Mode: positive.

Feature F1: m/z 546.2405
70.0662 <7> 116.0710 <3> 146.0597 <7>(C9H8NO+) 181.0603 <4>(C8H9N2O3+) 188.0706 <52>(C11H10NO2+) 189.0736 <7> 199.0708 <11>(C8H11N2O4+) 203.1023 <100>(C8H15N2O4+) 204.1050 <11> 205.0972 <10>(C11H13N2O2+) 217.0823 <14>(C8H13N2O5+) 227.0658 <15>(C9H11N2O5+) 245.0770 <35>(C9H13N2O6+) 246.0793 <4>
Result: The ion is C22H36N5O11+. It comes off at 0.9 min.

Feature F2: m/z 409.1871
144.0806 <6>(C10H10N+) 146.0598 <32>(C9H8NO+) 147.0632 <3> 159.0910 <5>(C10H11N2+) 170.0592 <3> 188.0703 <100>(C11H10NO2+) 189.0735 <14> 205.0965 <14>(C11H13N2O2+)
Result: The ion is C22H25N4O4+. It comes off at 0.9 min.
Ranked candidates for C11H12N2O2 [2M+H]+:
  Tryptophan, NC(Cc1c[nH]c2ccccc12)C(=O)O (0.30)
  none of these (0.70)

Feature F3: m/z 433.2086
70.0659 <14>(C4H8N+) 116.0712 <17>(C5H10NO2+) 120.0821 <7> 127.0867 <82>(C6H11N2O+) 128.0897 <6> 130.0487 <6> 136.0755 <12>(C8H10NO+) 155.0816 <100>(C7H11N2O2+) 156.0840 <13> 163.0725 <6> 167.0360 <6> 169.1336 <5>(C9H17N2O+) 263.1363 <9> 277.0007 <5> 290.1487 <10> 318.1460 <7>
Result: Likely formula C21H28N4O6 ([M+H]+, ion C21H29N4O6+). Class: Polypeptides. It comes off at 2.3 min.
Ranked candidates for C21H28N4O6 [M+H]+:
  NCC(=O)N1CCCC1C(=O)NC(Cc1ccc(O)cc1)C(=O)N1CCCC1C(=O)O (in silico) (0.22)
  none of these (0.78)

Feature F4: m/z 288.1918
69.0712 <4> 70.0656 <38>(C4H8N+) 72.0820 <17> 84.0443 <19>(C4H6NO+) 86.0969 <70>(C5H12N+) 99.0078 <4>(C4H3O3+) 102.0555 <21>(C4H8NO2+) 110.0704 <4>(C5H8N3+) 116.0701 <7>(C5H10NO2+) 118.0881 <8> 129.0652 <32>(C5H9N2O2+) 129.1016 <12>(C6H13N2O+) 130.0502 <3> 130.1069 <4> 133.0609 <4>(C4H9N2O3+) 143.1180 <6>(C7H15N2O+) 170.0962 <7>(C12H12N+) 170.1176 <20>(C9H16NO2+) 171.1130 <4>(C8H15N2O2+) 175.1112 <6>(C12H15O+) 197.1277 <48>(C10H17N2O2+ (C3H9NO2 lost)) 198.1305 <4> 213.0855 <6> 215.1389 <100>(C10H19N2O3+ (C3H7NO lost)) 216.1433 <8> 217.1399 <3> 230.1117 <5> 243.1341 <12>(C11H19N2O4+ (C2H7N lost))
Result: Likely formula C13H25N3O4 ([M+H]+, ion C13H26N3O4+). It comes off at 2.5 min.
Ranked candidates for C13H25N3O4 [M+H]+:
  Ile-Gly-Val, CCC(C)C(N)C(=O)NCC(=O)NC(C(=O)O)C(C)C (0.13)
  none of these (0.87)

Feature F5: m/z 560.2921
70.0659 <21>(C4H8N+) 86.0957 <7>(C5H12N+) 116.0703 <7>(C5H10NO2+) 167.0812 <28>(C8H11N2O2+) 168.0830 <12> 184.1085 <23>(C8H14N3O2+) 185.1101 <16> 186.1132 <7> 195.0769 <8>(C9H11N2O3+) 196.0603 <13>(C9H10NO4+) 197.0619 <10> 201.1231 <25>(C9H17N2O3+) 202.1266 <15> 203.1013 <41> 212.1025 <95>(C9H14N3O3+) 213.1051 <67> 214.1066 <37>(C10H16NO4+) 215.0927 <12>(C11H11N4O+) 217.1179 <100>(C9H17N2O4+) 218.1206 <9> 230.1139 <21>(C9H16N3O4+) 231.0986 <41> 232.1009 <9> 310.1382 <6> 311.1435 <10> 327.1672 <26> 328.1677 <30> 329.1714 <33>(C15H25N2O6+)
Result: Likely formula C24H41N5O10 ([M+H]+, ion C24H42N5O10+). It comes off at 2.7 min.

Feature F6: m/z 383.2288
70.0658 <12>(C4H8N+) 86.0965 <3> 116.0704 <8>(C5H10NO2+) 127.0865 <97>(C6H11N2O+) 128.0893 <7> 155.0813 <100>(C7H11N2O2+) 156.0839 <6> 183.1488 <4> 240.1701 <7>(C12H22N3O2+) 268.1646 <4>(C13H22N3O3+)
Result: Likely formula C18H30N4O5 ([M+H]+, ion C18H31N4O5+). It comes off at 2.7 min.
Ranked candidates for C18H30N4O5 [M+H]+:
  CCC(C)C(NC(=O)C1CCCN1C(=O)CN)C(=O)N1CCCC1C(=O)O (0.21)
  CC(C)CC(NC(=O)C1CCCN1C(=O)CN)C(=O)N1CCCC1C(=O)O (in silico) (0.08)
  none of these (0.71)

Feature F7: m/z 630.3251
70.0658 <3> 129.1025 <7>(C6H13N2O+) 147.0760 <17>(C5H11N2O3+) 169.1329 <3> 197.1287 <6>(C10H17N2O2+) 217.1182 <8>(C9H17N2O4+) 227.1017 <7>(C10H15N2O4+) 240.1349 <7>(C11H18N3O3+) 244.1289 <100>(C10H18N3O4+) 245.1318 <15> 312.1916 <5>(C15H26N3O4+) 318.1642 <4> 369.1925 <8>(C20H25N4O3+) 387.2013 <8>(C19H31O8+) 391.1967 <10>(C19H27N4O5+) 392.2022 <3> 411.2600 <7>(C20H35N4O5+) 484.2563 <3> 627.3693 <6> 630.3248 <24>(C30H44N7O8+ (precursor))
Result: Likely formula C30H43N7O8 ([M+H]+, ion C30H44N7O8+). It comes off at 2.8 min.
Ranked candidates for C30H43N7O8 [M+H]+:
  NCCCCC(NC(=O)C1CCC(=O)N1)C(=O)NC(Cc1ccccc1)C(=O)N1CCCC1C(=O)NC(CCC(N)=O)C(=O)O (in silico) (0.21)
  none of these (0.79)

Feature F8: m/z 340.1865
70.0659 <28>(C4H8N+) 84.0445 <19>(C4H6NO+) 86.0970 <10>(C5H12N+) 132.1017 <5>(C6H14NO2+) 181.0965 <100>(C9H13N2O2+) 182.0993 <6> 209.0918 <29>(C10H13N2O3+) 210.0944 <4> 229.1543 <10>(C11H21N2O3+)
Result: Likely formula C16H25N3O5 ([M+H]+, ion C16H26N3O5+). Class: Polypeptides. It comes off at 2.9 min.
Ranked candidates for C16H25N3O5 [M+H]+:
  CCC(C)C(NC(=O)C1CCCN1C(=O)C1CCC(=O)N1)C(=O)O (in silico) (0.06)
  CC(C)CC(NC(=O)C1CCCN1C(=O)C1CCC(=O)N1)C(=O)O (in silico) (0.04)
  none of these (0.90)

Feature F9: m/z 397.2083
70.0659 <67>(C4H8N+) 71.0680 <3> 84.0454 <8> 113.0711 <8>(C5H9N2O+) 127.0867 <8>(C6H11N2O+) 141.0653 <14>(C6H9N2O2+) 155.0817 <10>(C7H11N2O2+) 169.0602 <19>(C7H9N2O3+) 183.0758 <19>(C8H11N2O3+) 183.1491 <58>(C10H19N2O+) 184.1520 <8> 220.1085 <3> 229.1542 <100>(C11H21N2O3+) 230.1582 <10> 238.1193 <8>(C11H16N3O3+) 266.1130 <36>(C12H16N3O4+) 267.1163 <6> 286.1757 <4> 351.2033 <14>(C17H27N4O4+ (CH2O2 lost)) 352.2061 <3>
Result: Likely formula C18H28N4O6 ([M+H]+, ion C18H29N4O6+). Class: Polypeptides. It comes off at 2.9 min.
Ranked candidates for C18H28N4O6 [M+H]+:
  CCC(C)C(NC(=O)C1CCCN1C(=O)CNC(=O)C1CCC(=O)N1)C(=O)O (in silico) (0.08)
  CC(C)CC(NC(=O)C1CCCN1C(=O)CNC(=O)C1CCC(=O)N1)C(=O)O (in silico) (0.04)
  none of these (0.88)

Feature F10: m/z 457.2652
72.0816 <4> 86.0969 <7>(C5H12N+) 102.0555 <4>(C4H8NO2+) 116.0705 <16>(C5H10NO2+) 129.0657 <4> 170.1167 <4>(C9H16NO2+) 197.1279 <13>(C10H17N2O2+) 215.1386 <100>(C10H19N2O3+) 216.1418 <14> 225.1224 <6>(C11H17N2O3+) 243.1337 <29>(C11H19N2O4+) 244.1359 <4>
Result: The ion is C21H37N4O7+. Class: Carboxylic acids and derivatives. It comes off at 2.9 min.

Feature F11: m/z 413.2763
70.0658 <7>(C4H8N+) 72.0822 <14> 116.0703 <34>(C5H10NO2+) 120.0807 <6>(C8H10N+) 127.0876 <5> 155.0834 <6> 155.1173 <3> 171.1485 <100>(C9H19N2O+) 172.1516 <13> 173.0913 <6>(C7H13N2O3+) 199.1436 <52>(C10H19N2O2+) 200.1478 <8> 215.1385 <18>(C10H19N2O3+) 216.1384 <3> 229.1551 <5>(C11H21N2O3+) 263.1375 <5> 268.1158 <7>
Result: Likely formula C20H36N4O5 ([M+H]+, ion C20H37N4O5+). Class: Polypeptides. It comes off at 2.9 min.
Ranked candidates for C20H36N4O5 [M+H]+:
  CC(C)C(N)C(=O)NC(C(=O)NC(C(=O)N1CCCC1C(=O)O)C(C)C)C(C)C (in silico) (0.19)
  none of these (0.81)

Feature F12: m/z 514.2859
70.0660 <8>(C4H8N+) 72.0819 <4> 155.0813 <4> 159.0766 <14>(C6H11N2O3+) 183.1479 <5> 187.0709 <17>(C7H11N2O4+) 213.1233 <9>(C10H17N2O3+) 229.1542 <100>(C11H21N2O3+) 230.1584 <14>
Result: The ion is C23H40N5O8+. It comes off at 3.1 min.

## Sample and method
Organism or sample type: Homo sapiens
Mass spectrometer: maXis
Clinical group: preterm infant
Material: milk feed
Method: C18 RP-UHPLC, positive mode, Bruker maXis
Project: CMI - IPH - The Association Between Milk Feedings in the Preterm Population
